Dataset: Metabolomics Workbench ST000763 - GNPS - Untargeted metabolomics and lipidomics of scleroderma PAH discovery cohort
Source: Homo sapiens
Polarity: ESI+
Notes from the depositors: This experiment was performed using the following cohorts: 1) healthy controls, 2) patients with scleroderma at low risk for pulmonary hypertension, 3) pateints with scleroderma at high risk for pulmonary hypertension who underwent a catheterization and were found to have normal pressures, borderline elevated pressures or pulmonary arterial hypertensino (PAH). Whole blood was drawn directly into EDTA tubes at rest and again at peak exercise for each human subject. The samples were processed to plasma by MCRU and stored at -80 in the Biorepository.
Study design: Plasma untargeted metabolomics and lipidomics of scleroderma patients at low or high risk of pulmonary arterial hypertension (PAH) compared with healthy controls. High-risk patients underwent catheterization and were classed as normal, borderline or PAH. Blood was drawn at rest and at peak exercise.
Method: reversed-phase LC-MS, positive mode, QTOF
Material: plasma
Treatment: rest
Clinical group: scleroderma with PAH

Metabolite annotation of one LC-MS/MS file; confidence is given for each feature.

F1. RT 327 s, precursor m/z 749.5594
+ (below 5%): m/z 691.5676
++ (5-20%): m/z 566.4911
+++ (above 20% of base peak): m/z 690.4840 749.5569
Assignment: Ion C41H79N2NaO6P+, likely [M+Na]+ of C41H79N2O6P; structure open. Class: Sphingolipids.
Peak assignments: 749.5569 = C41H79N2NaO6P+ (precursor) | 690.4840 = C38H70NNaO6P+ (loss of C3H9N)

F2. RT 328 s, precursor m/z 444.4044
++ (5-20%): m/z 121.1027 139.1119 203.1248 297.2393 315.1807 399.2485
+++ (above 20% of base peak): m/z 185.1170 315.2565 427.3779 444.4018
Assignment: Composition C26H54NO4+; not identified further. This ion alone may not settle the call.
Peak assignments: 444.4018 = C26H54NO4+ (precursor) | 427.3779 = C26H51O4+ (loss of NH3) | 185.1170 = C10H17O3+ | 139.1119 = C9H15O+

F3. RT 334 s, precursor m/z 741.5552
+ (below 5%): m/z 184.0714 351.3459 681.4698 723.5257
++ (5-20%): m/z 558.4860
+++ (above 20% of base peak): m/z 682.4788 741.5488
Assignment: Ion C39H79N2NaO7P+, likely [M+Na]+ of C39H79N2O7P; structure open. Class: Sphingolipids.
Peak assignments: 741.5488 = C39H79N2NaO7P+ (precursor) | 682.4788 = C36H70NNaO7P+ (loss of C3H9N)

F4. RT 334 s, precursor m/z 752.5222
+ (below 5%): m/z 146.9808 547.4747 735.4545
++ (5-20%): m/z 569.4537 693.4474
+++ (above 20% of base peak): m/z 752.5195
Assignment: Ion C40H76NNaO8P+, likely [M+Na]+ of C40H76NO8P; structure open. Class: Glycerophospholipids.
Peak assignments: 752.5195 = C40H76NNaO8P+ (precursor) | 693.4474 = C37H67NaO8P+ (loss of C3H9N) | 547.4747 = C35H63O4+

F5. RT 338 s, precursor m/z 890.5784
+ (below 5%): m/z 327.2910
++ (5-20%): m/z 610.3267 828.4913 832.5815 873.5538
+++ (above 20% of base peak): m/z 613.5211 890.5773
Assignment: Fragments are those of a phosphatidylinositol. Mass fits PI 37:4, C46H81O13P, as [M+NH4]+. Only the total of carbons and double bonds is known.
Peak assignments: 890.5773 = C46H85NO13P+ (precursor) | 873.5538 = C46H82O13P+ (loss of NH3) | 613.5211 = C40H69O4+ | 327.2910 = C20H39O3+

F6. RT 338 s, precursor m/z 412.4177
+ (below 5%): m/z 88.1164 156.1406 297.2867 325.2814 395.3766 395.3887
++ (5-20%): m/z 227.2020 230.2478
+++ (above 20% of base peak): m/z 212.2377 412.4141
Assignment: Ion C26H54NO2+, likely [M+H]+ of C26H53NO2; structure open.
Candidates for C26H53NO2 [M+H]+, with the chance of each: N-dodecyl-N-(2-hydroxyethyl)dodecanamide, CCCCCCCCCCCCN(CCO)C(=O)CCCCCCCCCCC (0.18) | CCCCCCCCCCCCNCCOC(=O)CCCCCCCCCCC (in silico) (0.05) | not listed (0.77)
Peak assignments: 412.4141 = C26H54NO2+ (precursor) | 395.3887 = C26H51O2+ (loss of NH3) | 230.2478 = C14H32NO+ | 227.2020 = C14H27O2+ | 212.2377 = C14H30N+

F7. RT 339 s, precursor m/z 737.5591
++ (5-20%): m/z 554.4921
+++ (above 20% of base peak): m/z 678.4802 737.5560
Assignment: Ion C40H79N2NaO6P+, likely [M+Na]+ of C40H79N2O6P; structure open.
Peak assignments: 737.5560 = C40H79N2NaO6P+ (precursor) | 678.4802 = C37H70NNaO6P+ (loss of C3H9N)

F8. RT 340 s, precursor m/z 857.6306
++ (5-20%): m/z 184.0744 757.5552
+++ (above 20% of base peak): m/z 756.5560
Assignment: Unassigned.
